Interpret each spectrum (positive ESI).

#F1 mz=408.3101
peak 145.102 88 C11H13+;
peak 149.132 37 C11H17+;
peak 199.149 41 C15H19+;
peak 201.164 33 C15H21+;
peak 213.165 31;
peak 215.180 29 C16H23+;
peak 309.258 100 C23H33+ (CH9NO4 lost);
peak 355.263 61 C24H35O2+ (2 H2O + NH3 lost);
peak 373.273 63 C24H37O3+ (H2O + NH3 lost);
peak 391.284 45 C24H39O4+ (NH3 lost)
Assignment: C24H38O4, [M+NH4]+: 12-Ketolithocholic acid or an isomer (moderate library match). CC(CCC(=O)O)C1CCC2C3CCC4CC(O)CCC4(C)C3CC(=O)C12C. Compound class: Lipids and lipid-like molecules > Steroids and steroid derivatives. RT = 5.6 min

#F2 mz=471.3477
peak 133.102 6 C10H13+;
peak 135.117 7 C10H15+;
peak 149.096 8 C10H13O+;
peak 175.148 8 C13H19+;
peak 189.165 11 C14H21+;
peak 217.159 7 C15H21O+;
peak 235.167 5;
peak 271.207 6 C19H27O+;
peak 317.211 9 C20H29O3+;
peak 471.347 100 precursor
Assignment: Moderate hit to enoxolone, CC1(C(=O)O)CCC2(C)CCC3(C)C(=CC(=O)C4C5(C)CCC(O)C(C)(C)C5CCC43C)C2C1; C30H46O4 as [M+H]+. The formula is firmer than the structure. Could also be CC1(C(=O)O)CCC2(C)CCC3(C)C(=C2C1)CC(=O)C1C2(C)CCC(O)C(C)(C)C2CCC13C. Belongs to Prenol lipids. RT = 7.6 min

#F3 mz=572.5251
peak 254.284 9 C17H36N+;
peak 264.269 25 C18H34N+;
peak 265.267 8;
peak 282.278 36 C18H36NO+;
peak 283.283 10;
peak 300.289 10 C18H38NO2+;
peak 536.504 14 C34H66NO3+ (2 H2O lost);
peak 554.514 79 C34H68NO4+ (H2O lost);
peak 555.518 26;
peak 572.525 100 precursor
Assignment: C34H70NO5+; most likely C34H69NO5 as [M+H]+. No structure assigned. RT = 12.5 min

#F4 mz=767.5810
peak 215.179 7 C16H23+;
peak 339.268 9 C24H35O+;
peak 357.279 100 C24H37O2+;
peak 358.282 21;
peak 367.317 7;
peak 423.307 11;
peak 713.552 7 C48H73O4+ (3 H2O lost);
peak 731.559 10 C48H75O5+ (2 H2O lost);
peak 749.570 10 C48H77O6+ (H2O lost);
peak 767.582 12 precursor
Assignment: Composition C48H79O7+; not identified further. Likely class: Steroids and steroid derivatives. RT = 10.9 min

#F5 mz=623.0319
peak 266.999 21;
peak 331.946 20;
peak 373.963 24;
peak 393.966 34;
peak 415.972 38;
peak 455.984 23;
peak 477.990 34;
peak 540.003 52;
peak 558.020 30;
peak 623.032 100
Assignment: Not annotated. RT = 9.4 min

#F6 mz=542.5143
peak 239.255 8;
peak 240.269 7 C16H34N+;
peak 252.267 20;
peak 256.264 14 C16H34NO+;
peak 270.281 26;
peak 271.279 9;
peak 506.494 9 C33H64NO2+ (2 H2O lost);
peak 524.503 47 C33H66NO3+ (H2O lost);
peak 525.507 22;
peak 542.513 100 precursor
Assignment: C33H68NO4+; most likely C33H67NO4 as [M+H]+. No structure assigned. Likely class: Sphingolipids. RT = 12.3 min

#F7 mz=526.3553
peak 133.101 18 C10H13+;
peak 147.116 24;
peak 201.163 17 C15H21+;
peak 254.199 16;
peak 283.242 26 C21H31+;
peak 292.100 23;
peak 490.332 22 C29H48NO3S+ (2 H2O lost);
peak 508.346 81 C29H50NO4S+ (H2O lost);
peak 509.346 30;
peak 526.356 100 precursor
Assignment: Composition C29H52NO5S+; not identified further. Likely class: Steroids and steroid derivatives. RT = 5.0 min

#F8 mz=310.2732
peak 110.060 5 C6H8NO+;
peak 292.263 100 C19H34NO+ (H2O lost);
peak 293.267 11;
peak 308.307 6;
peak 310.276 21 precursor
Assignment: Composition C19H36NO2+; not identified further. RT = 8.0 min

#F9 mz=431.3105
peak 106.049 33 C3H8NO3+;
peak 116.034 9 C4H6NO3+;
peak 145.060 25 C5H9N2O3+;
peak 163.071 10 C5H11N2O4+;
peak 280.264 13 C18H34NO+;
peak 298.274 15 C18H36NO2+;
peak 326.270 100 C19H36NO3+;
peak 327.273 18;
peak 413.301 50 C22H41N2O5+ (H2O lost);
peak 414.304 14
Assignment: C22H43N2O6+; most likely C22H42N2O6 as [M+H]+. No structure assigned. Likely class: Carboxylic acids and derivatives. RT = 6.9 min.
Structure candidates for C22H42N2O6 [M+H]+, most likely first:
- N-3-hydroxy-13-methyl-hexadecanoyl glycyl-serine, CC(C)CCCCCCCCCCCC(O)CC(=O)NCC(=O)NC(CO)C(=O)O: 0.46
- CCCCCCCCCCCCCCC(O)CC(=O)NCC(=O)NC(CO)C(=O)O (in silico): 0.04
- something else: 0.50

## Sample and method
Species: Homo sapiens
Acquired on: maXis
Study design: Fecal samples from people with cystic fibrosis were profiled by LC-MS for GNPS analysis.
Material: feces
Clinical group: cystic fibrosis
Study: CF Fecal study
MassIVE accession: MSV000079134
